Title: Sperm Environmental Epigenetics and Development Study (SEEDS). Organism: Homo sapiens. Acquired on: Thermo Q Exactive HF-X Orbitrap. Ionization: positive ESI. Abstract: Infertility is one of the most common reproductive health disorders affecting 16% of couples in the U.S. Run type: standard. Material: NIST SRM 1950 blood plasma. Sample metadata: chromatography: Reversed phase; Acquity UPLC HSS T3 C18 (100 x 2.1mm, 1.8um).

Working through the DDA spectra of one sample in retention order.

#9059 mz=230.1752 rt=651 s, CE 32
• 69.0698 4 = C5H9+
• 81.0706 4 = C6H9+
• 83.0857 6 = C6H11+
• 84.9603 6
• 93.0700 4 = C7H9+
• 97.0647 3
• 107.0858 3
• 111.0809 3
• 121.1002 2
• 135.1176 2
• 149.1331 19 = C11H17+ (loss of CH7NO3)
• 166.1587 20 = C11H20N+ (loss of CH2O2 + H2O)
• 167.1437 6 = C11H19O+ (loss of CH5NO2)
• 170.9248 4
• 184.1700 7 = C11H22NO+ (loss of CH2O2)
• 194.1537 5 = C12H20NO+ (loss of 2 H2O)
• 199.0229 3
• 199.1320 3
• 205.9354 5
• 212.1647 100 = C12H22NO2+ (loss of H2O)
• 213.1504 3
• 217.0281 3
ID: Ion C12H24NO3+, likely [M+H]+ of C12H23NO3; structure open. Likely class: Fatty Acyls. Confidence 0.97.
Chance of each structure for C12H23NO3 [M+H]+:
- 0.21 12-amino-12-oxododecanoic acid, NC(=O)CCCCCCCCCCC(=O)O (in silico)
- 0.79 none of these

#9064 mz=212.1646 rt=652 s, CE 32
• 69.0701 12 = C5H9+
• 81.0700 13 = C6H9+
• 83.0857 22 = C6H11+
• 93.0703 11 = C7H9+
• 97.0653 8 = C6H9O+
• 100.0759 7 = C5H10NO+
• 107.0859 11 = C8H11+
• 111.0807 6 = C7H11O+
• 114.0918 7 = C6H12NO+ (loss of C6H10O)
• 127.9563 28
• 145.9666 44
• 149.1325 42 = C11H17+ (loss of CH5NO2)
• 159.1185 7
• 159.9816 36
• 163.9766 16
• 166.1595 51 = C11H20N+ (loss of CH2O2)
• 167.1424 17 = C11H19O+ (loss of CH3NO)
• 177.1287 7
• 177.9927 27
• 184.1708 16
• 194.1561 11
• 212.1658 100 = C12H22NO2+ (precursor)
ID: Ion formula C12H22NO2+; adduct and structure open. Confidence 0.99.

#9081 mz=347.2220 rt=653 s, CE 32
• 81.0702 3 = C6H9+
• 93.0696 3 = C7H9+
• 107.0849 4 = C8H11+
• 121.0644 5 = C8H9O+
• 135.0798 4 = C9H11O+
• 147.1179 4 = C11H15+
• 149.1334 9 = C11H17+
• 159.1184 4
• 161.0962 4 = C11H13O+
• 169.1025 3
• 175.1125 4 = C12H15O+
• 225.1634 13 = C17H21+
• 243.1762 9
• 253.1977 4
• 269.1886 8
• 283.2053 5 = C20H27O+ (loss of CH2O2 + H2O)
• 293.1927 5
• 299.2014 5 = C20H27O2+ (loss of CH4O2)
• 311.2010 15 = C21H27O2+ (loss of 2 H2O)
• 315.8380 4
• 329.2113 36 = C21H29O3+ (loss of H2O)
• 347.2237 100 = C21H31O4+ (precursor)
ID: Ion formula C21H31O4+; adduct and structure open. Likely class: Steroids and steroid derivatives. Confidence 1.00.
Chance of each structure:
- 0.19 Tetrahydrocortisone, CC12CCC(O)CC1CCC1C2C(=O)CC2(C)C1CCC2(O)C(=O)CO as [M+H-H2O]+
- 0.09 CC12CCCC=C1CCC1C2C(=O)CC2(C)C1CCC2(O)C(=O)CO as [M+H]+
- 0.06 21-hydroxy-5beta-pregnane-3,11,20-trione, CC12CC(=O)C3C(CCC4CC(=O)CCC43C)C1CCC2C(=O)CO as [M+H]+
- 0.66 none of these
